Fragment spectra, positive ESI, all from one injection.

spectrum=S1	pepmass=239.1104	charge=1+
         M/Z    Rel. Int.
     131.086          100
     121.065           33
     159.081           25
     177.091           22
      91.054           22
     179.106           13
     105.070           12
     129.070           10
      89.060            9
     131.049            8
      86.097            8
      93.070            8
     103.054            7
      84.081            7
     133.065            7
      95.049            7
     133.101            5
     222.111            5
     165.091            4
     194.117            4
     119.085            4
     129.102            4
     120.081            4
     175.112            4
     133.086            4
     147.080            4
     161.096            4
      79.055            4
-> Composition C13H19O2S+; not identified further. Elutes at 3.2 min.
Peaks:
m/z 91.054 C7H7+
m/z 93.070 C7H9+
m/z 95.049 C6H7O+
m/z 103.054 C8H7+
m/z 105.070 C8H9+
m/z 119.085 C9H11+
m/z 121.065 C8H9O+
m/z 129.070 C10H9+
m/z 131.049 C9H7O+
m/z 131.086 C10H11+
m/z 133.065 C9H9O+
m/z 133.101 C10H13+
m/z 159.081 C11H11O+
m/z 165.091 C10H13O2+
m/z 175.112 C12H15O+
m/z 177.091 C11H13O2+
m/z 179.106 C11H15O2+

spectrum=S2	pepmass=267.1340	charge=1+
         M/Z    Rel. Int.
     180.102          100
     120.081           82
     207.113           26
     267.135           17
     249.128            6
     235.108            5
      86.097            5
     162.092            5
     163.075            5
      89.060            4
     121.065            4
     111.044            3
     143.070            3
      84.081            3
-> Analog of 3-hydroxypentanoyl phenylalanine (CCC(O)CC(=O)NC(Cc1ccccc1)C(=O)O); mass difference +0.9952, +N -CH. So [M+H]+ of C13H18N2O4. Treat the relationship as a lead only. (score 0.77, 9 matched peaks). Elutes at 3.7 min.
Peaks:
m/z 120.081 C8H10N+
m/z 121.065 C8H9O+
m/z 163.075 C10H11O2+
m/z 180.102 C10H14NO2+
m/z 207.113 C11H15N2O2+
m/z 235.108 C12H15N2O3+
m/z 267.135 C13H19N2O4+ precursor

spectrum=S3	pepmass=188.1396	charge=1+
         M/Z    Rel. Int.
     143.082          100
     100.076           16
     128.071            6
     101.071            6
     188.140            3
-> Composition C8H18N3O2+; not identified further. Elutes at 2.4 min.
Peaks:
m/z 100.076 C5H10NO+
m/z 101.071 C4H9N2O+
m/z 128.071 C6H10NO2+
m/z 143.082 C6H11N2O2+
m/z 188.140 C8H18N3O2+ precursor

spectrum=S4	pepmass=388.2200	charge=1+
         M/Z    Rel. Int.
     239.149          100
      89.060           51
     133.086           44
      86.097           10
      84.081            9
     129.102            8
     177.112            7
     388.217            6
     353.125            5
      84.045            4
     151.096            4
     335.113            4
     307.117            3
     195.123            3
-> C15H34NO10+; most likely C15H30O10 as [M+NH4]+. No structure assigned. Elutes at 2.6 min.
Peaks:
m/z 89.060 C4H9O2+
m/z 133.086 C6H13O3+
m/z 177.112 C8H17O4+
m/z 239.149 C10H23O6+
m/z 388.217 C15H34NO10+ precursor

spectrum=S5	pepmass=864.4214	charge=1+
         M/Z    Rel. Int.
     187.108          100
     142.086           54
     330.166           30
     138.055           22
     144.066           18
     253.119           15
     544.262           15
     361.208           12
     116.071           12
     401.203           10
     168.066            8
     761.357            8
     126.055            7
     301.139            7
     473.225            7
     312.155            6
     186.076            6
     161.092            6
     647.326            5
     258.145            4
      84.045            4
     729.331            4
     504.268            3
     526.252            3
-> C36H62N7O17+; most likely C36H61N7O17 as [M+H]+. No structure assigned. Elutes at 3.4 min.
Peaks:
m/z 116.071 C5H10NO2+
m/z 126.055 C6H8NO2+
m/z 138.055 C7H8NO2+
m/z 142.086 C7H12NO2+
m/z 144.066 C6H10NO3+
m/z 161.092 C6H13N2O3+
m/z 168.066 C8H10NO3+
m/z 186.076 C8H12NO4+
m/z 187.108 C8H15N2O3+
m/z 253.119 C12H17N2O4+
m/z 258.145 C11H20N3O4+
m/z 301.139 C13H21N2O6+
m/z 312.155 C14H22N3O5+
m/z 361.208 C15H29N4O6+
m/z 761.357 C32H53N6O15+

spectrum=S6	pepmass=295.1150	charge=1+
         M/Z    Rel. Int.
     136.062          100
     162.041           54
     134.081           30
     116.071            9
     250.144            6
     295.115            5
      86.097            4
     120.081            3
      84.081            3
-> C11H15N6O4+; most likely C11H14N6O4 as [M+H]+. No structure assigned. Elutes at 3.1 min.
Peaks:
m/z 86.097 C5H12N+
m/z 116.071 C5H10NO2+
m/z 134.081 C5H12NO3+
m/z 136.062 C5H6N5+
m/z 162.041 C6H4N5O+
m/z 295.115 C11H15N6O4+ precursor
Possible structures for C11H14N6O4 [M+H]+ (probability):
COC(=O)C(NC(=O)Nc1ncnc2nc[nH]c12)C(C)O (in silico) (21%)
not listed (79%)

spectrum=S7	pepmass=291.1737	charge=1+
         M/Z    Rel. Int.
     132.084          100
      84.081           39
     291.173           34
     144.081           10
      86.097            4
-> C13H27N2O3S+; most likely C13H26N2O3S as [M+H]+. No structure assigned. Class: Carboxylic acids and derivatives. Elutes at 3.5 min.
Peaks:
m/z 84.081 C5H10N+
m/z 86.097 C5H12N+
m/z 132.084 C6H14NS+
m/z 144.081 C10H10N+
m/z 291.173 C13H27N2O3S+ precursor

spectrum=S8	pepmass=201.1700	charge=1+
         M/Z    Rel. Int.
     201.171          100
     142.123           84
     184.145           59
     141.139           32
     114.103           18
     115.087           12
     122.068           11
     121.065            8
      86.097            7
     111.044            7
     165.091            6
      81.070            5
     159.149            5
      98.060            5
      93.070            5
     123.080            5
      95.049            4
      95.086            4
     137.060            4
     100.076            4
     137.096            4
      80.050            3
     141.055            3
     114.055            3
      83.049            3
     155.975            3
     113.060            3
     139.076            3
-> C9H21N4O+; most likely C9H20N4O as [M+H]+. No structure assigned. Class: Carboxylic acids and derivatives. Elutes at 1.7 min.
Peaks:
m/z 81.070 C6H9+
m/z 86.097 C5H12N+
m/z 93.070 C7H9+
m/z 95.049 C6H7O+
m/z 95.086 C7H11+
m/z 98.060 C5H8NO+
m/z 100.076 C5H10NO+
m/z 114.103 C5H12N3+
m/z 115.087 C5H11N2O+
m/z 141.139 C8H17N2+
m/z 142.123 C8H16NO+
m/z 159.149 C8H19N2O+
m/z 184.145 C9H18N3O+
m/z 201.171 C9H21N4O+ precursor
Possible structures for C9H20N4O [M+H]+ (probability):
N-[4-(diaminomethylideneamino)butyl]butanamide, CCCC(=O)NCCCCNC(=N)N (20%)
not listed (80%)

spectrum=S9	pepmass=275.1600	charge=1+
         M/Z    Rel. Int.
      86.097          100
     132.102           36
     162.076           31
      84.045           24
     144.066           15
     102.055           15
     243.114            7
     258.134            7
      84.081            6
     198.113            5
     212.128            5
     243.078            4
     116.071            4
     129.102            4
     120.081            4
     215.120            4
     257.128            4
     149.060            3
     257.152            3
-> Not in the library, but it fragments like gamma-Glutamylleucine (CC(C)CC(N=C(O)CCC(N)C(=O)O)C(=O)O) offset by +14.0157 = +CH2. Likely C12H22N2O5, observed as [M+H]+. The scaffold is a hypothesis. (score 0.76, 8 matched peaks). Elutes at 3.2 min.
Peaks:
m/z 84.045 C4H6NO+
m/z 86.097 C5H12N+
m/z 102.055 C4H8NO2+
m/z 116.071 C5H10NO2+
m/z 132.102 C6H14NO2+
m/z 144.066 C6H10NO3+
m/z 198.113 C10H16NO3+
m/z 212.128 C11H18NO3+
m/z 258.134 C12H20NO5+

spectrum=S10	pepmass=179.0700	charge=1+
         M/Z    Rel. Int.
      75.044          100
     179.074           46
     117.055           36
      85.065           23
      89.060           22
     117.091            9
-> Formula only (level 4): ion C10H11O3+; adduct uncertain. Elutes at 0.7 min.
Peaks:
m/z 75.044 C3H7O2+

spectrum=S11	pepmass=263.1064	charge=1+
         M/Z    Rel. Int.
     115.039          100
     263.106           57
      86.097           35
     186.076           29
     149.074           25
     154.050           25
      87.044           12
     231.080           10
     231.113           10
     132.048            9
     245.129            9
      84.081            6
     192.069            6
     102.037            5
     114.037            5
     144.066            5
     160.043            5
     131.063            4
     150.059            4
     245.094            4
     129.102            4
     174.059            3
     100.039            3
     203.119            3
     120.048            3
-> Composition C10H19N2O4S+; not identified further. Class: Carboxylic acids and derivatives. Elutes at 2.6 min.
Peaks:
m/z 84.081 C5H10N+
m/z 86.097 C5H12N+
m/z 87.044 C4H7O2+
m/z 102.037 C4H8NS+
m/z 114.037 C5H8NS+
m/z 115.039 C5H7O3+
m/z 131.063 C5H11N2S+
m/z 132.048 C5H10NOS+
m/z 144.066 C6H10NO3+
m/z 149.074 C5H13N2OS+
m/z 150.059 C5H12NO2S+
m/z 154.050 C7H8NO3+
m/z 160.043 C6H10NO2S+
m/z 186.076 C8H12NO4+
m/z 192.069 C7H14NO3S+
m/z 231.080 C9H15N2O3S+
m/z 263.106 C10H19N2O4S+ precursor

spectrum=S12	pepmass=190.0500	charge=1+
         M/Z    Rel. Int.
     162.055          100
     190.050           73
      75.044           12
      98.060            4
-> C10H8NO3+; most likely C10H7NO3 as [M+H]+. No structure assigned. Elutes at 2.9 min.
Peaks:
m/z 162.055 C9H8NO2+
m/z 190.050 C10H8NO3+ precursor
Possible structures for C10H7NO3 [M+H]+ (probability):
Kynurenic acid, O=C(O)c1cc(=O)c2ccccc2[nH]1 (32%)
(8-hydroxyquinolin-2-yl) formate, O=COc1ccc2cccc(O)c2n1 (6%)
not listed (62%)

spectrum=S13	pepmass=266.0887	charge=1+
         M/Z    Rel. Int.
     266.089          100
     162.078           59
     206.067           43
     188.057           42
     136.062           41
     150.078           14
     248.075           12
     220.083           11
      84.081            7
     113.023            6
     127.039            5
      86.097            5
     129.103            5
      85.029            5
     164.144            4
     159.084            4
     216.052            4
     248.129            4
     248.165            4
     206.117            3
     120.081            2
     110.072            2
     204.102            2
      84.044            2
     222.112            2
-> C10H12N5O4+; most likely C10H11N5O4 as [M+H]+. No structure assigned. Elutes at 2.1 min.
Peaks:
m/z 85.029 C4H5O2+
m/z 113.023 C5H5O3+
m/z 127.039 C6H7O3+
m/z 136.062 C5H6N5+
m/z 150.078 C6H8N5+
m/z 162.078 C7H8N5+
m/z 188.057 C8H6N5O+
m/z 206.067 C8H8N5O2+
m/z 216.052 C9H6N5O2+
m/z 220.083 C9H10N5O2+
m/z 266.089 C10H12N5O4+ precursor

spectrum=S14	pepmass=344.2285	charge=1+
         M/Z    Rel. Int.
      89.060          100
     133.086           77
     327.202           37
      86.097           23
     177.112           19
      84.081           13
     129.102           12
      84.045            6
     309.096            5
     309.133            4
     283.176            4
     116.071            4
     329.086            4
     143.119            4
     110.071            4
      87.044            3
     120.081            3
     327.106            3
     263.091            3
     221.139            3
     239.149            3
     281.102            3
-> Composition C14H34NO8+; not identified further. Elutes at 3.3 min.
Peaks:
m/z 89.060 C4H9O2+
m/z 133.086 C6H13O3+
m/z 177.112 C8H17O4+
m/z 283.176 C12H27O7+
m/z 327.202 C14H31O8+

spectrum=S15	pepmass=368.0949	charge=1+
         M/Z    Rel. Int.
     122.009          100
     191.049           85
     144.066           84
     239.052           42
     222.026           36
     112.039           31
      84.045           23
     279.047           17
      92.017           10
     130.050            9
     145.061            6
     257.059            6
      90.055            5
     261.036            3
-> C12H22N3O6S2+; most likely C12H21N3O6S2 as [M+H]+. No structure assigned. Elutes at 2.8 min.
Peaks:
m/z 84.045 C4H6NO+
m/z 90.055 C3H8NO2+
m/z 92.017 C2H6NOS+
m/z 112.039 C5H6NO2+
m/z 130.050 C5H8NO3+
m/z 144.066 C6H10NO3+
m/z 145.061 C5H9N2O3+
m/z 191.049 C6H11N2O3S+
m/z 222.026 C7H12NO3S2+
m/z 239.052 C7H15N2O3S2+
m/z 257.059 C10H13N2O4S+
m/z 279.047 C9H15N2O4S2+

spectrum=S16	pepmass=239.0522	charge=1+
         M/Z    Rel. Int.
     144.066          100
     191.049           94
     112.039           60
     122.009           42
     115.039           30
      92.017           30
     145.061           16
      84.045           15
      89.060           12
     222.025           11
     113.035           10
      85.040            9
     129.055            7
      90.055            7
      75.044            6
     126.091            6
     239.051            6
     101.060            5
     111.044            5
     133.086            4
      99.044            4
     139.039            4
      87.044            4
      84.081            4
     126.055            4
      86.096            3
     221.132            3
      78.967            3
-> C7H15N2O3S2+; most likely C7H14N2O3S2 as [M+H]+. No structure assigned. Elutes at 1.9 min.
Peaks:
m/z 75.044 C3H7O2+
m/z 84.045 C4H6NO+
m/z 84.081 C5H10N+
m/z 85.040 C3H5N2O+
m/z 87.044 C4H7O2+
m/z 89.060 C4H9O2+
m/z 90.055 C3H8NO2+
m/z 92.017 C2H6NOS+
m/z 99.044 C5H7O2+
m/z 101.060 C5H9O2+
m/z 111.044 C6H7O2+
m/z 112.039 C5H6NO2+
m/z 113.035 C4H5N2O2+
m/z 115.039 C5H7O3+
m/z 122.009 C3H8NS2+
m/z 126.091 C7H12NO+
m/z 129.055 C6H9O3+
m/z 133.086 C6H13O3+
m/z 144.066 C6H10NO3+
m/z 145.061 C5H9N2O3+
m/z 191.049 C6H11N2O3S+
m/z 222.025 C7H12NO3S2+
m/z 239.051 C7H15N2O3S2+ precursor
Possible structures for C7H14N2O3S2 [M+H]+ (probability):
CSSCC(N)C(=O)NC(C)C(=O)O (in silico) (8%)
COC(=O)CNC(=O)C(N)CSSC (in silico) (4%)
not listed (88%)

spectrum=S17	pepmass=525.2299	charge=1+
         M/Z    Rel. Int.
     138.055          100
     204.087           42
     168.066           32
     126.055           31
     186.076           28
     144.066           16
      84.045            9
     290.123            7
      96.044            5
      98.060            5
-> C21H37N2O13+; most likely C21H36N2O13 as [M+H]+. No structure assigned. Class: Organooxygen compounds. Elutes at 2.2 min.
Peaks:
m/z 84.045 C4H6NO+
m/z 96.044 C5H6NO+
m/z 98.060 C5H8NO+
m/z 126.055 C6H8NO2+
m/z 138.055 C7H8NO2+
m/z 144.066 C6H10NO3+
m/z 168.066 C8H10NO3+
m/z 186.076 C8H12NO4+
m/z 204.087 C8H14NO5+
m/z 290.123 C12H20NO7+

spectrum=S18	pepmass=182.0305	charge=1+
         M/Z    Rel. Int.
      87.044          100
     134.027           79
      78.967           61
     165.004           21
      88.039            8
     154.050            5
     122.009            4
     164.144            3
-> C5H12NO2S2+; most likely C5H11NO2S2 as [M+H]+. No structure assigned. Class: Carboxylic acids and derivatives. Elutes at 1.6 min.
Peaks:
m/z 78.967 CH3S2+
m/z 87.044 C4H7O2+
m/z 88.039 C3H6NO2+
m/z 134.027 C4H8NO2S+
m/z 165.004 C5H9O2S2+

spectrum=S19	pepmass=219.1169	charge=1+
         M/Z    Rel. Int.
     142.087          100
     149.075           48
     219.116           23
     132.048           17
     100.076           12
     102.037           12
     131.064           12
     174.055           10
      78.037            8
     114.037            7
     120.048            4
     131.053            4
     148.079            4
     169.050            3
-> C9H19N2O2S+; most likely C9H18N2O2S as [M+H]+. No structure assigned. Class: Carboxylic acids and derivatives. Elutes at 3.5 min.
Peaks:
m/z 78.037 C2H8NS+
m/z 100.076 C5H10NO+
m/z 102.037 C4H8NS+
m/z 114.037 C5H8NS+
m/z 120.048 C4H10NOS+
m/z 131.064 C5H11N2S+
m/z 132.048 C5H10NOS+
m/z 142.087 C7H12NO2+
m/z 149.075 C5H13N2OS+
m/z 219.116 C9H19N2O2S+ precursor
Possible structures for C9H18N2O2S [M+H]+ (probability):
CC(C)C(=O)NCCC(=O)NCCS (in silico) (16%)
N-[3-oxo-3-(2-sulfanylethylamino)propyl]butanamide, CCCC(=O)NCCC(=O)NCCS (8%)
not listed (76%)

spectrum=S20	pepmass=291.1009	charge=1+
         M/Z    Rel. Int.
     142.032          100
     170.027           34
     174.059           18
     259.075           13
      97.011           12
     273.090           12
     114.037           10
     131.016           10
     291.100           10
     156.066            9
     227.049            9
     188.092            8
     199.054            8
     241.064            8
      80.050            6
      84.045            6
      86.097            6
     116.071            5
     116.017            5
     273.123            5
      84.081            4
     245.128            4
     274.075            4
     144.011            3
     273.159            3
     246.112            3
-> Composition C11H19N2O5S+; not identified further. Elutes at 3.8 min.
Peaks:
m/z 80.050 C5H6N+
m/z 84.045 C4H6NO+
m/z 84.081 C5H10N+
m/z 86.097 C5H12N+
m/z 97.011 C5H5S+
m/z 114.037 C5H8NS+
m/z 116.017 C4H6NOS+
m/z 116.071 C5H10NO2+
m/z 131.016 C5H7O2S+
m/z 142.032 C6H8NOS+
m/z 156.066 C7H10NO3+
m/z 170.027 C7H8NO2S+
m/z 174.059 C7H12NO2S+
m/z 188.092 C8H14NO4+
m/z 199.054 C8H11N2O2S+
m/z 227.049 C9H11N2O3S+
m/z 241.064 C10H13N2O3S+
m/z 259.075 C10H15N2O4S+
m/z 273.090 C11H17N2O4S+
m/z 291.100 C11H19N2O5S+ precursor

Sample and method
Source given for the study: environmental samples
Mass spectrometer: Q Exactive
Setting: coral reef, Moorea
Extract: solid-phase extraction (PPL)
Material: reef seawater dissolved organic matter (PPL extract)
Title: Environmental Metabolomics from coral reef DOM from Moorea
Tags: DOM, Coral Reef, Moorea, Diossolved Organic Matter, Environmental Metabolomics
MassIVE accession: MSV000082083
